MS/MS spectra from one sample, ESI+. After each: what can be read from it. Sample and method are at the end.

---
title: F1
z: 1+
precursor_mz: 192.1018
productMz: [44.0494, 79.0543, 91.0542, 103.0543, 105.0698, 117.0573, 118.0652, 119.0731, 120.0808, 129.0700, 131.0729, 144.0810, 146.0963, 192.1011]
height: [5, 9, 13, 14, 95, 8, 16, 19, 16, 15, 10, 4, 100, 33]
Peaks explained: 146.0963 C10H12N+, 120.0808 C8H10N+, 105.0698 C8H9+. The ion is C11H14NO2+. Elutes at 5.1 min. CE 50.

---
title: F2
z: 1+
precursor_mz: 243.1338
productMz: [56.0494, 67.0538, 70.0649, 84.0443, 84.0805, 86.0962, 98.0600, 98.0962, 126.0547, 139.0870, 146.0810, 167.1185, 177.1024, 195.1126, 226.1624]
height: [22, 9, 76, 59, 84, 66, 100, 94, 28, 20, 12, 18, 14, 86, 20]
Fragments: 195.1126 C10H15N2O2+, 98.0962 C6H12N+, 98.0600 C5H8NO+, 84.0805 C5H10N+. The ion is C11H19N2O4+. Elutes at 5.1 min. CE 50.

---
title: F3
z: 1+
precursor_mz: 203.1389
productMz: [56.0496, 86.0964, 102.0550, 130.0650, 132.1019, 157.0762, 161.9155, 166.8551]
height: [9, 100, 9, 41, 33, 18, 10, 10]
Assigned ions: 132.1019 C6H14NO2+, 86.0964 C5H12N+. The ion is C9H19N2O3+. Likely class: Carboxylic acids and derivatives. Elutes at 5.1 min. CE 50.
Possible structures for C9H18N2O3 [M+H]+ (probability): Ala-Ile, CCC(C)C(NC(=O)C(C)N)C(=O)O, p=0.12; Ala-Leu, CC(C)CC(NC(=O)C(C)N)C(=O)O, p=0.06; other, p=0.82

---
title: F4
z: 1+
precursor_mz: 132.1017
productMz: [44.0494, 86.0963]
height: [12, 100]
Neutral losses: CH2O2 (formic acid (or H2O + CO)) to 86.0963, C4H8O2 (C4H8O2) to 44.0494. Diagnostic: 86.0963 leucine/isoleucine immonium. Level 3: C6H13NO2 | [M+H]+ | Leucine or isomer | CC(C)CC(N)C(=O)O Alternative with the same formula: Norleucine (CCCCC(N)C(=O)O). (Organic acids and derivatives > Carboxylic acids and derivatives) May be an in-source fragment of F3. Elutes at 5.1 min. CE 50.

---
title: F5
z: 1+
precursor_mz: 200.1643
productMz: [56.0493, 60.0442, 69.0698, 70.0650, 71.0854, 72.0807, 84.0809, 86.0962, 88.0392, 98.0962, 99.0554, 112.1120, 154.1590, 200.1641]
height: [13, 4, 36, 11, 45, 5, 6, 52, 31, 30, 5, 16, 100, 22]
Fragment formulas: 154.1590 C10H20N+, 86.0962 C5H12N+. Level 3: related to the [M+H]+ ion of 2-methyl-2-(piperidin-1-yl)propanoic acid, CC(C)(C(=O)O)N1CCCCC1, with +C2H4 (+28.0313 Da). That gives C11H21NO2 ([M+H]+). The formula is firmer than the structure. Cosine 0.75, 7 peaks. Elutes at 5.1 min. CE 50.

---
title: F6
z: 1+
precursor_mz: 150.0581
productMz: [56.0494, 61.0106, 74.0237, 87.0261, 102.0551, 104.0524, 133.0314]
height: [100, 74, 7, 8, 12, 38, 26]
Peaks explained: 104.0524 C4H10NS+, 61.0106 C2H5S+, 56.0494 C3H6N+. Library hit: Methionine; C5H11NO2S; [M+H]+; CSCCC(N)C(=O)O. Belongs to Organic acids and derivatives / Carboxylic acids and derivatives. Elutes at 5.1 min. CE 50.

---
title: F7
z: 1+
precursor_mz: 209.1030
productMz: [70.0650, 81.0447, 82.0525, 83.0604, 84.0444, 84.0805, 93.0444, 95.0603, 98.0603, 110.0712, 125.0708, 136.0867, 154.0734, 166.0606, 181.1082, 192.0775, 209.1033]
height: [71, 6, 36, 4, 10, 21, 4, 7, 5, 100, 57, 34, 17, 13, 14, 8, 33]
Main product ions: 125.0708 C6H9N2O+, 110.0712 C5H8N3+, 70.0650 C4H8N+. The ion is C9H13N4O2+. Likely class: Carboxylic acids and derivatives. Elutes at 5.1 min. CE 50.

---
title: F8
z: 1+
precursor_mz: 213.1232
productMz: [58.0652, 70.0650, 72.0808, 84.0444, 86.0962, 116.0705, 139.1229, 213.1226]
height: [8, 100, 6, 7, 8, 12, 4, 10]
Fragment formulas: 116.0705 C5H10NO2+, 86.0962 C5H12N+, 84.0444 C4H6NO+, 72.0808 C4H10N+, 70.0650 C4H8N+, 58.0652 C3H8N+. The ion is C10H17N2O3+. Likely class: Carboxylic acids and derivatives. May be an in-source fragment. Elutes at 5.1 min. CE 50.

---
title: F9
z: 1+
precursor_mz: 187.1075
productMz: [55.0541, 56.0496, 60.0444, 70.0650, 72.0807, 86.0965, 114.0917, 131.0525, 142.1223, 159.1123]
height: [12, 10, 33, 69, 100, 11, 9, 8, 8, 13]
Peaks explained: 159.1123 C7H15N2O2+, 86.0965 C5H12N+, 72.0807 C4H10N+, 70.0650 C4H8N+, 60.0444 C2H6NO+, 55.0541 C4H7+. The ion is C8H15N2O3+. Likely class: Carboxylic acids and derivatives. Elutes at 5.1 min. CE 50.
Possible structures for C8H14N2O3 [M+H]+ (probability): 3-(hydroxymethyl)-6-propan-2-ylpiperazine-2,5-dione, CC(C)C1NC(=O)C(CO)NC1=O, p=0.33; other, p=0.67

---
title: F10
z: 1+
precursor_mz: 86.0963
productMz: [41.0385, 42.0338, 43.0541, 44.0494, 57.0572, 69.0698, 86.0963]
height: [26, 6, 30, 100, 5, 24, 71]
Fragments: 44.0494 C2H6N+, 43.0541 C3H7+. The ion is C5H12N+. May be an in-source fragment. Elutes at 5.1 min. CE 50.

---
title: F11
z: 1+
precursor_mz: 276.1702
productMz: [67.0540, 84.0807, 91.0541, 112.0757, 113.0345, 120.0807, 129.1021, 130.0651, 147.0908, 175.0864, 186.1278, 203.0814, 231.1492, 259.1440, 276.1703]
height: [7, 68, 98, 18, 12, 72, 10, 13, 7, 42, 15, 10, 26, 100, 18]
Peaks explained: 259.1440 C15H19N2O2+, 231.1492 C14H19N2O+, 175.0864 C10H11N2O+, 120.0807 C8H10N+, 91.0541 C7H7+, 84.0807 C5H10N+. The ion is C15H22N3O2+. Likely class: Carboxylic acids and derivatives. Elutes at 5.1 min. CE 50.

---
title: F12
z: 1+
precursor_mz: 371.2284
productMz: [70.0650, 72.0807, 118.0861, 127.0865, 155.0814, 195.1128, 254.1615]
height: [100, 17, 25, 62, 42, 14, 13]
Main product ions: 155.0814 C7H11N2O2+, 127.0865 C6H11N2O+, 70.0650 C4H8N+. C17H31N4O5+; most likely C17H30N4O5 as [M+H]+. No structure assigned. Likely class: Polypeptides. Elutes at 5.1 min. CE 50.
Possible structures for C17H30N4O5 [M+H]+ (probability): CC(C)C(NC(=O)C(NC(=O)C1CCCN1C(=O)CN)C(C)C)C(=O)O (in silico), p=0.22; other, p=0.78

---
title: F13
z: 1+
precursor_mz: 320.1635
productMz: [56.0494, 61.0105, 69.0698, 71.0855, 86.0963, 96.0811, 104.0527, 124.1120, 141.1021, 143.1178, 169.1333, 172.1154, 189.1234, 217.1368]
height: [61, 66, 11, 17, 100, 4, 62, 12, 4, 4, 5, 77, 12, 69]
C13H26N3O4S+; most likely C13H25N3O4S as [M+H]+. No structure assigned. Likely class: Carboxylic acids and derivatives. Elutes at 5.1 min. CE 50.
Possible structures for C13H25N3O4S [M+H]+ (probability): Met-Ile-Gly, CCC(C)C(NC(=O)C(N)CCSC)C(=O)NCC(=O)O, p=0.35; Met-Leu-Gly, CSCCC(N)C(=O)NC(CC(C)C)C(=O)NCC(=O)O, p=0.08; other, p=0.57

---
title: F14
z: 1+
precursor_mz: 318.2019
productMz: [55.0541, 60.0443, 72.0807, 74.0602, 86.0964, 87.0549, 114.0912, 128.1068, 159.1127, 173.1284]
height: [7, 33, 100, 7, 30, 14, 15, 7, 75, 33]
Peaks explained: 173.1284 C8H17N2O2+, 159.1127 C7H15N2O2+, 72.0807 C4H10N+, 60.0443 C2H6NO+. C14H28N3O5+; most likely C14H27N3O5 as [M+H]+. No structure assigned. Likely class: Carboxylic acids and derivatives. Elutes at 5.1 min. CE 50.
Possible structures for C14H27N3O5 [M+H]+ (probability): Ser-Val-Leu, CC(C)CC(NC(=O)C(NC(=O)C(N)CO)C(C)C)C(=O)O, p=0.12; Ser-Leu-Val, CC(C)CC(NC(=O)C(N)CO)C(=O)NC(C(=O)O)C(C)C, p=0.06; Ser-Val-Ile, CCC(C)C(NC(=O)C(NC(=O)C(N)CO)C(C)C)C(=O)O, p=0.04; other, p=0.78

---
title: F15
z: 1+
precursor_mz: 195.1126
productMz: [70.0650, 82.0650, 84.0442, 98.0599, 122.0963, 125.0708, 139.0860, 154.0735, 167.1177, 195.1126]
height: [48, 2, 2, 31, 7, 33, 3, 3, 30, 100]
Assigned ions: 167.1177 C9H15N2O+, 125.0708 C6H9N2O+, 98.0599 C5H8NO+, 70.0650 C4H8N+. The ion is C10H15N2O2+. Likely class: Carboxylic acids and derivatives. Elutes at 5.1 min. CE 50.

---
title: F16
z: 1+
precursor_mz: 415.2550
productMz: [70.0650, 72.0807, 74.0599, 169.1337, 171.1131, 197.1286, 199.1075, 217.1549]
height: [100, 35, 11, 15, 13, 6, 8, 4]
Peaks explained: 171.1131 C8H15N2O2+, 169.1337 C9H17N2O+, 72.0807 C4H10N+, 70.0650 C4H8N+. C19H35N4O6+; most likely C19H34N4O6 as [M+H]+. No structure assigned. Likely class: Polypeptides. Elutes at 5.1 min. CE 50.
Possible structures for C19H34N4O6 [M+H]+ (probability): CC(C)C(NC(=O)C(NC(=O)C1CCCN1C(=O)C(N)C(C)O)C(C)C)C(=O)O (in silico), p=0.21; other, p=0.79

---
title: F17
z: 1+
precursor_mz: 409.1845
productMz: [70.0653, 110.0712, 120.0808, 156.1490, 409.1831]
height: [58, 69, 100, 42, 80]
C17H30KN4O5+; most likely C17H30N4O5 as [M+K]+. No structure assigned. Likely class: Polypeptides. This ion alone may not settle the call. Elutes at 5.1 min. CE 50.

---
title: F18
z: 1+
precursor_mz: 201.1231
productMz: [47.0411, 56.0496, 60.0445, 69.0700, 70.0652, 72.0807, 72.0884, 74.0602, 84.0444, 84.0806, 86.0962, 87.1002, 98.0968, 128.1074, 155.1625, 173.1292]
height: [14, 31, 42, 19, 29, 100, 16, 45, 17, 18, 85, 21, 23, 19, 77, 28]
Fragment formulas: 86.0962 C5H12N+, 74.0602 C3H8NO+, 72.0807 C4H10N+, 60.0445 C2H6NO+. The ion is C9H17N2O3+. Likely class: Carboxylic acids and derivatives. Elutes at 5.2 min. CE 50.
Possible structures (probability): CC(C)CC1N=C(O)C(CO)N=C1O as [M+H]+, p=0.15; Cyclo-(Ile-Ser), CCC(C)C1NC(=O)C(CO)NC1=O as [M+H]+, p=0.07; Serylleucine, CC(C)CC(NC(=O)C(N)CO)C(=O)O as [M+H-H2O]+, p=0.05; Ser-Ile, CCC(C)C(NC(=O)C(N)CO)C(=O)O as [M+H-H2O]+, p=0.04; other, p=0.69

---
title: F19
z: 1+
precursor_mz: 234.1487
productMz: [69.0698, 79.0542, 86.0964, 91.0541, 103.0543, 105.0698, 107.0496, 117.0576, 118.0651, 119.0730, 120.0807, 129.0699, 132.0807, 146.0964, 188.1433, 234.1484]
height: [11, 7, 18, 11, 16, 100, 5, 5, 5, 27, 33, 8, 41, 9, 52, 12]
Assigned ions: 188.1433 C13H18N+, 132.0807 C9H10N+, 120.0807 C8H10N+, 105.0698 C8H9+, 103.0543 C8H7+, 86.0964 C5H12N+. The ion is C14H20NO2+. Elutes at 5.2 min. CE 50.

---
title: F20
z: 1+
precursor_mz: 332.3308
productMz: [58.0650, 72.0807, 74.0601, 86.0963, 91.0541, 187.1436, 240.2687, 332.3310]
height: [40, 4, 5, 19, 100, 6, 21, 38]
Assigned ions: 240.2687 C16H34N+, 91.0541 C7H7+, 86.0963 C5H12N+, 72.0807 C4H10N+, 58.0650 C3H8N+. The ion is C23H42N+. Likely class: Benzene and substituted derivatives. Elutes at 5.2 min. CE 50.

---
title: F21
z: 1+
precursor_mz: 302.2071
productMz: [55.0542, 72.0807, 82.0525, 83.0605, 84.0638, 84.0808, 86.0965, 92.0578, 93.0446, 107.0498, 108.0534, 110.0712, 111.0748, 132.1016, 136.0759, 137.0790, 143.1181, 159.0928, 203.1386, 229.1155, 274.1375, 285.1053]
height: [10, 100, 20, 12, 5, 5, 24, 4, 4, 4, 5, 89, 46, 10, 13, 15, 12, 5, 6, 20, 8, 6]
Fragments: 110.0712 C5H8N3+, 72.0807 C4H10N+. C14H28N3O4+; most likely C14H27N3O4 as [M+H]+. No structure assigned. Likely class: Polypeptides. Elutes at 5.2 min. CE 50.
Possible structures for C14H27N3O4 [M+H]+ (probability): Val-Ala-Ile, CCC(C)C(NC(=O)C(C)NC(=O)C(N)C(C)C)C(=O)O, p=0.22; Val-Ala-Leu, CC(C)CC(NC(=O)C(C)NC(=O)C(N)C(C)C)C(=O)O, p=0.11; other, p=0.67

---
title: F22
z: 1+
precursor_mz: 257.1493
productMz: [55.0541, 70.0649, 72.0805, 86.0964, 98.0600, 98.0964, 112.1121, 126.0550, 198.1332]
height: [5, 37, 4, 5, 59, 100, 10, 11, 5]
Main product ions: 126.0550 C6H8NO2+, 112.1121 C7H14N+, 98.0964 C6H12N+, 98.0600 C5H8NO+, 70.0649 C4H8N+, 55.0541 C4H7+. The ion is C12H21N2O4+. Likely class: Carboxylic acids and derivatives. Elutes at 5.2 min. CE 50.
Possible structures for C12H20N2O4 [M+H]+ (probability): CCC(C)C(NC(=O)C1CCCN1C=O)C(=O)O (in silico), p=0.06; CC(C)CC(NC(=O)C1CCCN1C=O)C(=O)O (in silico), p=0.04; other, p=0.90

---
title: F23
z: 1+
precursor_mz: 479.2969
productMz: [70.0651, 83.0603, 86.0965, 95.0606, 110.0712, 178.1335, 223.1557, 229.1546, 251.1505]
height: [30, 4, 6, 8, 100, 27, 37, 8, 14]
Assigned ions: 223.1557 C11H19N4O+, 178.1335 C10H16N3+, 110.0712 C5H8N3+, 70.0651 C4H8N+. C23H39N6O5+; most likely C23H38N6O5 as [M+H]+. No structure assigned. Likely class: Polypeptides. Elutes at 5.2 min. CE 50.
Possible structures for C23H38N6O5 [M+H]+ (probability): CC(C)CC(NC(=O)C1CCCN1C(=O)C(CC(C)C)NC(=O)C(N)Cc1cnc[nH]1)C(=O)O (in silico), p=0.08; CCC(C)C(NC(=O)C1CCCN1C(=O)C(NC(=O)C(N)Cc1cnc[nH]1)C(C)CC)C(=O)O (in silico), p=0.03; CCC(C)C(NC(=O)C1CCCN1C(=O)C(CC(C)C)NC(=O)C(N)Cc1cnc[nH]1)C(=O)O (in silico), p=0.03; CCC(C)C(NC(=O)C(N)Cc1cnc[nH]1)C(=O)N1CCCC1C(=O)NC(CC(C)C)C(=O)O (in silico), p=0.03; other, p=0.83

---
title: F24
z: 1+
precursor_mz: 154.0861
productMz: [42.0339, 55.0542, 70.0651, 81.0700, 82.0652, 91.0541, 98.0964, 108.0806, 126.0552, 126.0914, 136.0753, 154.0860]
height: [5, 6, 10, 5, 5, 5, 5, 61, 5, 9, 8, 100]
Fragment formulas: 126.0914 C7H12NO+, 108.0806 C7H10N+, 70.0651 C4H8N+. The ion is C8H12NO2+. Elutes at 5.2 min. CE 50.

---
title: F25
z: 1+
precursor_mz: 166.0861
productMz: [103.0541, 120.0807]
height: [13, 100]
Main product ions: 120.0807 C8H10N+, 103.0541 C8H7+. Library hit: Phenylalanine; C9H11NO2; [M+H]+; NC(Cc1ccccc1)C(=O)O. Class: Organic acids and derivatives > Carboxylic acids and derivatives. Elutes at 5.2 min. CE 50.

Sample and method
Sample origin: Escherichia coli
Mass spectrometer: Thermo Orbitrap Exploris 240
This injection: treatment: untreated growth control; strain: clinical isolate; time: 0 h; material: culture supernatant
Study: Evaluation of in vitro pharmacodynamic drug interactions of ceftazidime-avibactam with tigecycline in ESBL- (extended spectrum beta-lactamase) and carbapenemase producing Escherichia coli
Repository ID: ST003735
